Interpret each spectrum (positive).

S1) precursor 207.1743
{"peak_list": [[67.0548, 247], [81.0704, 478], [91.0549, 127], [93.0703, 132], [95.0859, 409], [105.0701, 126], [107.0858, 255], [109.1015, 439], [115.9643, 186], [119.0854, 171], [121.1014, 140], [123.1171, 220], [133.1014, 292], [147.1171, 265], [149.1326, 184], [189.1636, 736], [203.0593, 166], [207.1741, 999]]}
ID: The ion is C14H23O+. It comes off at 6.5 min.
Peaks:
  207.1741 C14H23O+ (precursor)
  189.1636 C14H21+ loss of H2O
  149.1326 C11H17+ loss of C3H6O
  147.1171 C11H15+ loss of C3H8O
  133.1014 C10H13+ loss of C4H10O
  123.1171 C9H15+ loss of C5H8O
  121.1014 C9H13+ loss of C5H10O
  119.0854 C9H11+ loss of C5H12O
  109.1015 C8H13+ loss of C6H10O
  107.0858 C8H11+
  105.0701 C8H9+
  95.0859 C7H11+
  93.0703 C7H9+
  91.0549 C7H7+
  81.0704 C6H9+
  67.0548 C5H7+

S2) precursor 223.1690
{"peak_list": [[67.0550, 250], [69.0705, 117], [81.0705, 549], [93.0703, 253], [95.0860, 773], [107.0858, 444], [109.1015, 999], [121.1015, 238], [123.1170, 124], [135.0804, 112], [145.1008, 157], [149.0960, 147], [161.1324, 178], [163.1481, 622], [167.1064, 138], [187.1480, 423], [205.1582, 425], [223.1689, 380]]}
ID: The ion is C14H23O2+. It comes off at 6.7 min.
Peaks:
  223.1689 C14H23O2+ (precursor)
  205.1582 C14H21O+ loss of H2O
  187.1480 C14H19+ loss of 2 H2O
  167.1064 C10H15O2+ loss of C4H8
  163.1481 C12H19+ loss of C2H4O2
  161.1324 C12H17+ loss of C2H6O2
  149.0960 C10H13O+ loss of C4H10O
  145.1008 C11H13+ loss of C3H10O2
  135.0804 C9H11O+ loss of C5H12O
  123.1170 C9H15+
  121.1015 C9H13+
  109.1015 C8H13+
  107.0858 C8H11+
  95.0860 C7H11+
  93.0703 C7H9+
  81.0705 C6H9+
  69.0705 C5H9+
  67.0550 C5H7+

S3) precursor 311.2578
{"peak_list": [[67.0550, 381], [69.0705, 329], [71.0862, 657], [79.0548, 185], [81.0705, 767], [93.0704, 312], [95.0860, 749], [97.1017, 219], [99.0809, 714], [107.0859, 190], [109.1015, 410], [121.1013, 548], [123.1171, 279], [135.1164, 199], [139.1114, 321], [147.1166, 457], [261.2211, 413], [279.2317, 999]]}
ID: The ion is C19H35O3+. Class: Fatty Acyls. It comes off at 6.5 min.
Peaks:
  279.2317 C18H31O2+ loss of CH4O
  261.2211 C18H29O+ loss of CH6O2
  147.1166 C11H15+
  139.1114 C9H15O+
  135.1164 C10H15+
  123.1171 C9H15+
  121.1013 C9H13+
  109.1015 C8H13+
  107.0859 C8H11+
  99.0809 C6H11O+
  97.1017 C7H13+
  95.0860 C7H11+
  93.0704 C7H9+
  81.0705 C6H9+
  79.0548 C6H7+
  71.0862 C5H11+
  69.0705 C5H9+
  67.0550 C5H7+

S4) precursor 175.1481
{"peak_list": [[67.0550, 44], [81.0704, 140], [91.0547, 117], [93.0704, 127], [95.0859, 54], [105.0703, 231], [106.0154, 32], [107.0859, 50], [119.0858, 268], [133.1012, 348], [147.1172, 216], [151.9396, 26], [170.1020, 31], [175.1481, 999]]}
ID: The ion is C13H19+. It comes off at 6.6 min.
Peaks:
  175.1481 C13H19+ (precursor)
  147.1172 C11H15+ loss of C2H4
  133.1012 C10H13+ loss of C3H6
  119.0858 C9H11+ loss of C4H8
  107.0859 C8H11+ loss of C5H8
  105.0703 C8H9+ loss of C5H10
  95.0859 C7H11+ loss of C6H8
  93.0704 C7H9+ loss of C6H10
  91.0547 C7H7+ loss of C6H12
  81.0704 C6H9+ loss of C7H10
  67.0550 C5H7+

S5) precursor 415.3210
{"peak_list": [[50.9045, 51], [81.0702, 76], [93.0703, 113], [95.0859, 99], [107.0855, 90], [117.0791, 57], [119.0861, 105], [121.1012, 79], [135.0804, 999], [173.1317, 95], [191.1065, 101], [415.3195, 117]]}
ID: The ion is C27H43O3+. It comes off at 6.6 min.
Possible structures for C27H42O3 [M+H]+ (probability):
  Cc1ccc(O)cc1CCC1(O)C(=O)CCC2(C)C(C(C)CCCC(C)C)CCC12: 16%
  Calicoferol i, Cc1ccc(O)cc1CCC1C(=O)CCC2(C)C1CC(O)C2C(C)CCCC(C)C: 4%
  other: 80%
Peaks:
  415.3195 C27H43O3+ (precursor)
  191.1065 C12H15O2+
  135.0804 C9H11O+
  121.1012 C9H13+
  119.0861 C9H11+
  107.0855 C8H11+
  95.0859 C7H11+
  93.0703 C7H9+
  81.0702 C6H9+

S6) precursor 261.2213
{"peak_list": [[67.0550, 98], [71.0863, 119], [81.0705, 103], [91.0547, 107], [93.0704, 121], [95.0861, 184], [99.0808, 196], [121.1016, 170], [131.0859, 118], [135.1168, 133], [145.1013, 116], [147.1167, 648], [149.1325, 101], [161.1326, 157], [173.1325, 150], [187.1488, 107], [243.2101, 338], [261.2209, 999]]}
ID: The ion is C18H29O+. Class: Fatty Acyls. It comes off at 6.7 min.
Peaks:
  261.2209 C18H29O+ (precursor)
  243.2101 C18H27+ loss of H2O
  187.1488 C14H19+ loss of C4H10O
  173.1325 C13H17+ loss of C5H12O
  161.1326 C12H17+
  149.1325 C11H17+
  147.1167 C11H15+
  145.1013 C11H13+
  135.1168 C10H15+
  131.0859 C10H11+
  121.1016 C9H13+
  99.0808 C6H11O+
  95.0861 C7H11+
  93.0704 C7H9+
  91.0547 C7H7+
  81.0705 C6H9+
  71.0863 C5H11+
  67.0550 C5H7+

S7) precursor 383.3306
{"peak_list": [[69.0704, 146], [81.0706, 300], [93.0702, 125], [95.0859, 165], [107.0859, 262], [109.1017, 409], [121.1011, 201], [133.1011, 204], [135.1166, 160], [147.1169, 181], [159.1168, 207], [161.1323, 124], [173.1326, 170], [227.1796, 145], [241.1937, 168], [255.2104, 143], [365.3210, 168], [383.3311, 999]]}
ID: The ion is C27H43O+. It comes off at 6.6 min.
Peaks:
  383.3311 C27H43O+ (precursor)
  365.3210 C27H41+ loss of H2O
  255.2104 C19H27+
  227.1796 C17H23+
  173.1326 C13H17+
  161.1323 C12H17+
  159.1168 C12H15+
  147.1169 C11H15+
  135.1166 C10H15+
  133.1011 C10H13+
  121.1011 C9H13+
  109.1017 C8H13+
  107.0859 C8H11+
  95.0859 C7H11+
  93.0702 C7H9+
  81.0706 C6H9+
  69.0704 C5H9+

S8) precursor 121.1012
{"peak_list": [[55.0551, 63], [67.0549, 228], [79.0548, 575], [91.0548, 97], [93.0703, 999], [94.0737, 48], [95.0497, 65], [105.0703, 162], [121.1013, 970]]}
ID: The ion is C9H13+. May be an in-source fragment. It comes off at 6.7 min.
Peaks:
  121.1013 C9H13+ (precursor)
  105.0703 C8H9+ loss of CH4
  93.0703 C7H9+ loss of C2H4
  91.0548 C7H7+ loss of C2H6
  79.0548 C6H7+ loss of C3H6
  67.0549 C5H7+ loss of C4H6
  55.0551 C4H7+ loss of C5H6

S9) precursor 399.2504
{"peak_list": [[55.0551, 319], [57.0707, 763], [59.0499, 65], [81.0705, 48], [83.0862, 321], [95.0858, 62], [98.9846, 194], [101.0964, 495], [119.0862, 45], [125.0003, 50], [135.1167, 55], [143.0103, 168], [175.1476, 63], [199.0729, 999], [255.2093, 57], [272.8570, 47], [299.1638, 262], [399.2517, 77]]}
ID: [M+H]+ of C18H39O7P: Tri(butoxyethyl)phosphate, CCCCOCCOP(=O)(OCCOCCCC)OCCOCCCC. Class: Organic phosphoric acids and derivatives. It comes off at 6.6 min.
Possible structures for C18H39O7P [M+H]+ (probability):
  Tri(butoxyethyl)phosphate, CCCCOCCOP(=O)(OCCOCCCC)OCCOCCCC: 96%
  other: 4%
Peaks:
  399.2517 C18H40O7P+ (precursor)
  199.0729 C6H16O5P+
  175.1476 C13H19+
  143.0103 C2H8O5P+
  135.1167 C10H15+
  125.0003 C2H6O4P+
  119.0862 C9H11+
  101.0964 C6H13O+ (*CCOCCCC)
  98.9846 H4O4P+
  95.0858 C7H11+
  83.0862 C6H11+
  81.0705 C6H9+
  59.0499 C3H7O+
  57.0707 C4H9+ (*CCCC)
  55.0551 C4H7+

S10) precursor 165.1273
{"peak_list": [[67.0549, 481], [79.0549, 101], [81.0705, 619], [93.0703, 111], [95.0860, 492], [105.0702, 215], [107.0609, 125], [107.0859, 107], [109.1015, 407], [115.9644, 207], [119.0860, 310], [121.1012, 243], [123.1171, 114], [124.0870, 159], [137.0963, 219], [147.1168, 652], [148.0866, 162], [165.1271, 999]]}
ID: The ion is C11H17O+. It comes off at 6.5 min.
Peaks:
  165.1271 C11H17O+ (precursor)
  147.1168 C11H15+ loss of H2O
  137.0963 C9H13O+ loss of C2H4
  123.1171 C9H15+ loss of C2H2O
  121.1012 C9H13+ loss of C2H4O
  119.0860 C9H11+ loss of C2H6O
  109.1015 C8H13+ loss of C3H4O
  107.0859 C8H11+ loss of C3H6O
  105.0702 C8H9+ loss of C3H8O
  95.0860 C7H11+ loss of C4H6O
  93.0703 C7H9+ loss of C4H8O
  81.0705 C6H9+ loss of C5H8O
  79.0549 C6H7+ loss of C5H10O
  67.0549 C5H7+ loss of C6H10O

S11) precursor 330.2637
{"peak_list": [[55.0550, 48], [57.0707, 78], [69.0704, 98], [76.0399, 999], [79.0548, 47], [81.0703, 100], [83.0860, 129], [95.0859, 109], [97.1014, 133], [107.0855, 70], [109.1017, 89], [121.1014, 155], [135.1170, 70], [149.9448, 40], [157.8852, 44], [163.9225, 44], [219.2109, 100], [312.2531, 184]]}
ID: Putatively 3-hydroxyhexadecanoyl glycine (C18H35NO4, [M+H]+): C(CCCCCCCCC)CCCC(O)CC(=O)NCC(=O)O Chain isomers are possible. Belongs to Organic acids and derivatives > Carboxylic acids and derivatives. It comes off at 6.5 min.
Peaks:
  312.2531 C18H34NO3+ loss of H2O
  219.2109 C16H27+
  135.1170 C10H15+
  121.1014 C9H13+
  109.1017 C8H13+
  107.0855 C8H11+
  97.1014 C7H13+
  95.0859 C7H11+
  83.0860 C6H11+
  81.0703 C6H9+
  79.0548 C6H7+
  76.0399 C2H6NO2+
  69.0704 C5H9+
  57.0707 C4H9+
  55.0550 C4H7+

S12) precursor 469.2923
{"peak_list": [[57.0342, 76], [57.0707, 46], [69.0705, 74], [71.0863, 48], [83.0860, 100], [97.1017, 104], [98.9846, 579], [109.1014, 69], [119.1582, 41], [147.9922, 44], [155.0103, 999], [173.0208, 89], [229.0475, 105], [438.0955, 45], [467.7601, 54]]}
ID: Lipid LPG O-16:1 (C22H45O8P, [M+H]+); chains and positions are not fixed. It comes off at 6.6 min.
Peaks:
  229.0475 C6H14O7P+
  173.0208 C3H10O6P+
  155.0103 C3H8O5P+
  109.1014 C8H13+
  98.9846 H4O4P+
  97.1017 C7H13+
  83.0860 C6H11+
  71.0863 C5H11+
  69.0705 C5H9+
  57.0707 C4H9+
  57.0342 C3H5O+

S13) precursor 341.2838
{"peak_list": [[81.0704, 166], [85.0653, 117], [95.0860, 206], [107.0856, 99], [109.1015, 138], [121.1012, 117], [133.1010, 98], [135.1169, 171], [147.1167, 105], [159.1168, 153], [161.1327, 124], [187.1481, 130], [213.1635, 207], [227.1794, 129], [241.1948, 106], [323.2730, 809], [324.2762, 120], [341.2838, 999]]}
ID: The ion is C24H37O+. Class: Steroids and steroid derivatives. It comes off at 6.6 min.
Possible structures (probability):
  CC(CCC=O)C1CCC2C3CCC4CC(O)CCC4(C)C3=CCC12C as [M+H-H2O]+: 4%
  CC(=O)CCCC1CCC2C3CC=C4CC(O)CCC4(C)C3CCC12C as [M+H-H2O]+: 3%
  Lithocholic acid, CC(CCC(=O)O)C1CCC2C3CCC4CC(O)CCC4(C)C3CCC12C as [M+H-2H2O]+: 3%
  other: 90%
Peaks:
  341.2838 C24H37O+ (precursor)
  323.2730 C24H35+ loss of H2O
  241.1948 C18H25+
  227.1794 C17H23+
  213.1635 C16H21+
  187.1481 C14H19+
  161.1327 C12H17+
  159.1168 C12H15+
  147.1167 C11H15+
  135.1169 C10H15+
  133.1010 C10H13+
  121.1012 C9H13+
  109.1015 C8H13+
  107.0856 C8H11+
  95.0860 C7H11+
  85.0653 C5H9O+
  81.0704 C6H9+

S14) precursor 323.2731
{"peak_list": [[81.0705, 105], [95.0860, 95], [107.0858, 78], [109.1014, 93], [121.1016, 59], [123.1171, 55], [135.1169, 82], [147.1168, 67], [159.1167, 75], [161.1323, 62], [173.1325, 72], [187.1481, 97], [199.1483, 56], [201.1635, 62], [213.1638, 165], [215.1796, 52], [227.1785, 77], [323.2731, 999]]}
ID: The ion is C24H35+. It comes off at 6.6 min.
Peaks:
  323.2731 C24H35+ (precursor)
  215.1796 C16H23+
  213.1638 C16H21+
  201.1635 C15H21+
  199.1483 C15H19+
  187.1481 C14H19+
  173.1325 C13H17+
  161.1323 C12H17+
  159.1167 C12H15+
  147.1168 C11H15+
  135.1169 C10H15+
  123.1171 C9H15+
  121.1016 C9H13+
  109.1014 C8H13+
  107.0858 C8H11+
  95.0860 C7H11+
  81.0705 C6H9+

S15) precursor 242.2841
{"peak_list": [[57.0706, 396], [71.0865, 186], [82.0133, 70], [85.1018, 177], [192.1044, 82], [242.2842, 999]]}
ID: The ion is C16H36N+. Class: Organonitrogen compounds. It comes off at 6.5 min.
Peaks:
  242.2842 C16H36N+ (precursor)
  85.1018 C6H13+
  71.0865 C5H11+
  57.0706 C4H9+

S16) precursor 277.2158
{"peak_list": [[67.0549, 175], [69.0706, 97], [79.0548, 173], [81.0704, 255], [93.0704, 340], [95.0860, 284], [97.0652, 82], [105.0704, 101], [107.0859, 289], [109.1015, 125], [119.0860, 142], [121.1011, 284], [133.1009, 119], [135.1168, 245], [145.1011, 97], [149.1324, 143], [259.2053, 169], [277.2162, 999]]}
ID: The ion is C18H29O2+. It comes off at 6.4 min.
Peaks:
  277.2162 C18H29O2+ (precursor)
  259.2053 C18H27O+ loss of H2O
  149.1324 C11H17+
  145.1011 C11H13+
  135.1168 C10H15+
  133.1009 C10H13+
  121.1011 C9H13+
  119.0860 C9H11+
  109.1015 C8H13+
  107.0859 C8H11+
  105.0704 C8H9+
  97.0652 C6H9O+
  95.0860 C7H11+
  93.0704 C7H9+
  81.0704 C6H9+
  79.0548 C6H7+
  69.0706 C5H9+
  67.0549 C5H7+

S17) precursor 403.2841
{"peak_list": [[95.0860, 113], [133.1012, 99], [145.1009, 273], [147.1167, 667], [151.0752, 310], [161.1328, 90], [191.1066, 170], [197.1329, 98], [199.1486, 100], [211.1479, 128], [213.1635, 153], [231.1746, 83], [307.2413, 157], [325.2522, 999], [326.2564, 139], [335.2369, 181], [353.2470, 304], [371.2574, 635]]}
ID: The ion is C25H39O4+. Class: Steroids and steroid derivatives. It comes off at 6.5 min.
Peaks:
  371.2574 C24H35O3+ loss of CH4O
  353.2470 C24H33O2+ loss of CH6O2
  335.2369 C24H31O+ loss of CH8O3
  325.2522 C23H33O+ loss of C2H6O3
  307.2413 C23H31+ loss of C2H8O4
  231.1746 C16H23O+
  213.1635 C16H21+
  211.1479 C16H19+
  199.1486 C15H19+
  197.1329 C15H17+
  191.1066 C12H15O2+
  161.1328 C12H17+
  151.0752 C9H11O2+
  147.1167 C11H15+
  145.1009 C11H13+
  133.1012 C10H13+
  95.0860 C7H11+

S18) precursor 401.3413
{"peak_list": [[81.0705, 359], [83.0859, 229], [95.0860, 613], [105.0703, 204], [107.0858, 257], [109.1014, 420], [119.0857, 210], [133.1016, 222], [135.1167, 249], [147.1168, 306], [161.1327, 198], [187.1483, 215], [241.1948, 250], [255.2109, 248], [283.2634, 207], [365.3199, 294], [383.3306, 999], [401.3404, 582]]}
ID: The ion is C27H45O2+. Class: Steroids and steroid derivatives. It comes off at 6.6 min.
Possible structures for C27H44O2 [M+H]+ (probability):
  CC(CO)CCCC(C)C1CCC2C3=CCC4CC(=O)CCC4(C)C3CCC21C: 8%
  cholesta-5,7-dien-3beta,24S-diol, CC(C)C(O)CCC(C)C1CCC2C3=CC=C4CC(O)CCC4(C)C3CCC21C: 3%
  other: 89%
Peaks:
  401.3404 C27H45O2+ (precursor)
  383.3306 C27H43O+ loss of H2O
  365.3199 C27H41+ loss of 2 H2O
  283.2634 C18H35O2+
  255.2109 C19H27+
  241.1948 C18H25+
  187.1483 C14H19+
  161.1327 C12H17+
  147.1168 C11H15+
  135.1167 C10H15+
  133.1016 C10H13+
  119.0857 C9H11+
  109.1014 C8H13+
  107.0858 C8H11+
  105.0703 C8H9+
  95.0860 C7H11+
  83.0859 C6H11+
  81.0705 C6H9+

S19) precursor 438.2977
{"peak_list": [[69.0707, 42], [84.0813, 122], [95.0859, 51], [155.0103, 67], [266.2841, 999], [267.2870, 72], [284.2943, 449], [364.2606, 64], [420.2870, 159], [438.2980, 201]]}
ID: LPE O-16:1, C21H44NO6P, [M+H]+ (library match). It comes off at 6.4 min.
Peaks:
  438.2980 C21H45NO6P+ (precursor)
  420.2870 C21H43NO5P+ loss of H2O
  364.2606 C18H39NO4P+ loss of C3H6O2
  284.2943 C18H38NO+
  266.2841 C18H36N+
  155.0103 C3H8O5P+
  95.0859 C7H11+
  84.0813 C5H10N+

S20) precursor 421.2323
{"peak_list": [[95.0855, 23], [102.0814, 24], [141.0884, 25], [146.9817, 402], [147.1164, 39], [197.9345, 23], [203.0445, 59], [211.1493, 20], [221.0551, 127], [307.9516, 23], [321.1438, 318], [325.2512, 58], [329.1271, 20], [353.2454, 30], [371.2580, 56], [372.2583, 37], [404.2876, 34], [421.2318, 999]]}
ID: Likely formula C18H39O7P ([M+Na]+, ion C18H39NaO7P+). Class: Organic phosphoric acids and derivatives. It comes off at 6.6 min.
Possible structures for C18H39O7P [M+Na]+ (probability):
  Tri(butoxyethyl)phosphate, CCCCOCCOP(=O)(OCCOCCCC)OCCOCCCC: 17%
  other: 83%
Peaks:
  421.2318 C18H39NaO7P+ (precursor)
  353.2454 C17H38O5P+ loss of CHNaO2
  325.2512 C16H38O4P+ loss of C2HNaO3
  321.1438 C12H27NaO6P+
  221.0551 C6H15NaO5P+
  211.1493 C16H19+
  203.0445 C6H13NaO4P+
  147.1164 C11H15+
  146.9817 C2H5NaO4P+
  141.0884 C6H14NaO2+
  95.0855 C7H11+

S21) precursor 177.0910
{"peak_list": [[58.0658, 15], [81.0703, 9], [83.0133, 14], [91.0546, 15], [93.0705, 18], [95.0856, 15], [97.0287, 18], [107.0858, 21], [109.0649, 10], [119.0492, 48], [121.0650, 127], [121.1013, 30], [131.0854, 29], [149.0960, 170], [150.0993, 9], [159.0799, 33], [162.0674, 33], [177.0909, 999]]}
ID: The ion is C11H13O2+. It comes off at 6.5 min.
Peaks:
  177.0909 C11H13O2+ (precursor)
  162.0674 C10H10O2+•
  159.0799 C11H11O+ loss of H2O
  149.0960 C10H13O+ loss of CO
  131.0854 C10H11+ loss of CH2O2
  121.1013 C9H13+ loss of C2O2
  121.0650 C8H9O+ loss of C3H4O
  119.0492 C8H7O+ loss of C3H6O
  109.0649 C7H9O+ loss of C4H4O
  107.0858 C8H11+ loss of C3H2O2
  97.0287 C5H5O2+ loss of C6H8
  95.0856 C7H11+ loss of C4H2O2
  93.0705 C7H9+ loss of C4H4O2
  91.0546 C7H7+ loss of C4H6O2
  83.0133 C4H3O2+ loss of C7H10
  81.0703 C6H9+ loss of C5H4O2

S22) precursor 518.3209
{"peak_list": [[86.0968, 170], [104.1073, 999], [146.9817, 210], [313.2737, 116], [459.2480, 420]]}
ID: [M+Na]+ of LPC 16:0, C24H50NO7P; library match, given at the level the spectrum supports. Belongs to lysophosphatidylcholine. It comes off at 6.3 min.
Peaks:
  459.2480 C21H41NaO7P+ loss of C3H9N
  313.2737 C19H37O3+
  146.9817 C2H5NaO4P+
  104.1073 C5H14NO+
  86.0968 C5H12N+

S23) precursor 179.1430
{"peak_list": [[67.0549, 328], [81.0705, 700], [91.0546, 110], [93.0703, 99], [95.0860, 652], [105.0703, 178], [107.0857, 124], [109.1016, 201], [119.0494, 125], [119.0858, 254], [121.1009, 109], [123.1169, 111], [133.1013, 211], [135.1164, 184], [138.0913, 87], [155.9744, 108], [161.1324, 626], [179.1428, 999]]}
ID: The ion is C12H19O+. It comes off at 6.5 min.
Peaks:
  179.1428 C12H19O+ (precursor)
  161.1324 C12H17+ loss of H2O
  135.1164 C10H15+ loss of C2H4O
  133.1013 C10H13+ loss of C2H6O
  123.1169 C9H15+ loss of C3H4O
  121.1009 C9H13+ loss of C3H6O
  119.0858 C9H11+ loss of C3H8O
  109.1016 C8H13+ loss of C4H6O
  107.0857 C8H11+ loss of C4H8O
  105.0703 C8H9+ loss of C4H10O
  95.0860 C7H11+ loss of C5H8O
  93.0703 C7H9+ loss of C5H10O
  91.0546 C7H7+ loss of C5H12O
  81.0705 C6H9+ loss of C6H10O
  67.0549 C5H7+

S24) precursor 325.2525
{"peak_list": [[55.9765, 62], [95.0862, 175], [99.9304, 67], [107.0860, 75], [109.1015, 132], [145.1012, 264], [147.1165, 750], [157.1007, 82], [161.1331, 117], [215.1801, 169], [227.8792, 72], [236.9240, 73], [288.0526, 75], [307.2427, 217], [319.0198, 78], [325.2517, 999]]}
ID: The ion is C23H33O+. It comes off at 6.5 min.
Peaks:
  325.2517 C23H33O+ (precursor)
  307.2427 C23H31+ loss of H2O
  215.1801 C16H23+
  161.1331 C12H17+
  157.1007 C12H13+
  147.1165 C11H15+
  145.1012 C11H13+
  109.1015 C8H13+
  107.0860 C8H11+
  95.0862 C7H11+

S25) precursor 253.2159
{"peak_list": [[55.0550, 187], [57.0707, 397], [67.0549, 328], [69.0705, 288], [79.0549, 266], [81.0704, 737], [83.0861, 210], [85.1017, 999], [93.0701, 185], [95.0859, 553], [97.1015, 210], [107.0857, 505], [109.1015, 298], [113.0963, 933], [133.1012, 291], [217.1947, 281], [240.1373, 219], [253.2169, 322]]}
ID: The ion is C16H29O2+. Class: Fatty Acyls. It comes off at 6.4 min.
Possible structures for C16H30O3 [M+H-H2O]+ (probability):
  10-keto palmitic acid, CCCCCCC(=O)CCCCCCCCC(=O)O: 35%
  other: 65%
Peaks:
  253.2169 C16H29O2+ (precursor)
  217.1947 C16H25+ loss of 2 H2O
  133.1012 C10H13+
  113.0963 C7H13O+
  109.1015 C8H13+
  107.0857 C8H11+
  97.1015 C7H13+
  95.0859 C7H11+
  93.0701 C7H9+
  85.1017 C6H13+
  83.0861 C6H11+
  81.0704 C6H9+
  79.0549 C6H7+
  69.0705 C5H9+
  67.0549 C5H7+
  57.0707 C4H9+
  55.0550 C4H7+

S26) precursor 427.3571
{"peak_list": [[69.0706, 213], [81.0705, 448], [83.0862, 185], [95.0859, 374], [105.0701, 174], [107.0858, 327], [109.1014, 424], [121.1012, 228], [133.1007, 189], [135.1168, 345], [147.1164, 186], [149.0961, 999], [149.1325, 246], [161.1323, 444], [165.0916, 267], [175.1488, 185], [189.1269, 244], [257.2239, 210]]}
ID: The ion is C29H47O2+. It comes off at 6.6 min.
Possible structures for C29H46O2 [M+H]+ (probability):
  Cholesta-3,5-dien-3-ol acetate, CC(=O)OC1=CC2=CCC3C(CCC4(C)C(C(C)CCCC(C)C)CCC34)C2(C)CC1: 17%
  other: 83%
Peaks:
  189.1269 C13H17O+
  175.1488 C13H19+
  165.0916 C10H13O2+
  161.1323 C12H17+
  149.1325 C11H17+
  149.0961 C10H13O+
  147.1164 C11H15+
  135.1168 C10H15+
  133.1007 C10H13+
  121.1012 C9H13+
  109.1014 C8H13+
  107.0858 C8H11+
  105.0701 C8H9+
  95.0859 C7H11+
  83.0862 C6H11+
  81.0705 C6H9+
  69.0706 C5H9+

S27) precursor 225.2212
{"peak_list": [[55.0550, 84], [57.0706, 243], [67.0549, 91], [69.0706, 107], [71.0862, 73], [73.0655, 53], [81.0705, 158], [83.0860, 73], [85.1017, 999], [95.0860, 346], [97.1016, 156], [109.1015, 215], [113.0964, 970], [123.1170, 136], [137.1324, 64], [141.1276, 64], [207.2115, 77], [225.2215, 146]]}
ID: The ion is C15H29O+. It comes off at 6.4 min.
Peaks:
  225.2215 C15H29O+ (precursor)
  207.2115 C15H27+ loss of H2O
  141.1276 C9H17O+ loss of C6H12
  137.1324 C10H17+ loss of C5H12O
  123.1170 C9H15+
  113.0964 C7H13O+
  109.1015 C8H13+
  97.1016 C7H13+
  95.0860 C7H11+
  85.1017 C6H13+
  83.0860 C6H11+
  81.0705 C6H9+
  73.0655 C4H9O+
  71.0862 C5H11+
  69.0706 C5H9+
  67.0549 C5H7+
  57.0706 C4H9+
  55.0550 C4H7+

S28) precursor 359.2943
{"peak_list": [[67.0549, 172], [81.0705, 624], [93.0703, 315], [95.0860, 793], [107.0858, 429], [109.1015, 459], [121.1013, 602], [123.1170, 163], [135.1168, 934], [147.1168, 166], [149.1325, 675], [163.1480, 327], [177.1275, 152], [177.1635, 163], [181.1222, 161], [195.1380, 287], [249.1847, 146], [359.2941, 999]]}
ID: [M+H-H2O]+ of Lithocholic acid (C24H40O3); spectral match. OC(=O)CCC(C)C1CCC2C3CCC4CC(O)CCC4(C)C3CCC12C No standard was run, so an isomer is possible. It comes off at 6.6 min.
Peaks:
  359.2941 C24H39O2+ (precursor)
  249.1847 C16H25O2+
  195.1380 C12H19O2+
  181.1222 C11H17O2+
  177.1635 C13H21+
  177.1275 C12H17O+
  163.1480 C12H19+
  149.1325 C11H17+
  147.1168 C11H15+
  135.1168 C10H15+
  123.1170 C9H15+
  121.1013 C9H13+
  109.1015 C8H13+
  107.0858 C8H11+
  95.0860 C7H11+
  93.0703 C7H9+
  81.0705 C6H9+
  67.0549 C5H7+

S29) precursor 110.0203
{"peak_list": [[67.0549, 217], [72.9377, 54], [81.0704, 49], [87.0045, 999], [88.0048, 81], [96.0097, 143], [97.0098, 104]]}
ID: Not annotated. It comes off at 6.3 min.

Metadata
Species: Rattus norvegicus
MS platform: Q Exactive
Strain: Sprague Dawley
Sleep: ad libitum
Latitude and longitude as deposited: 42.06 N, 87.67 W
Material: feces
Extract: methanol-water methanol-water (1:1)
Treatment: prebiotic diet (GOS and polydextrose)
Method: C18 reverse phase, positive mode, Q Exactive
Time: time point 3
Dataset: ONR Primary - Stool and Plasma
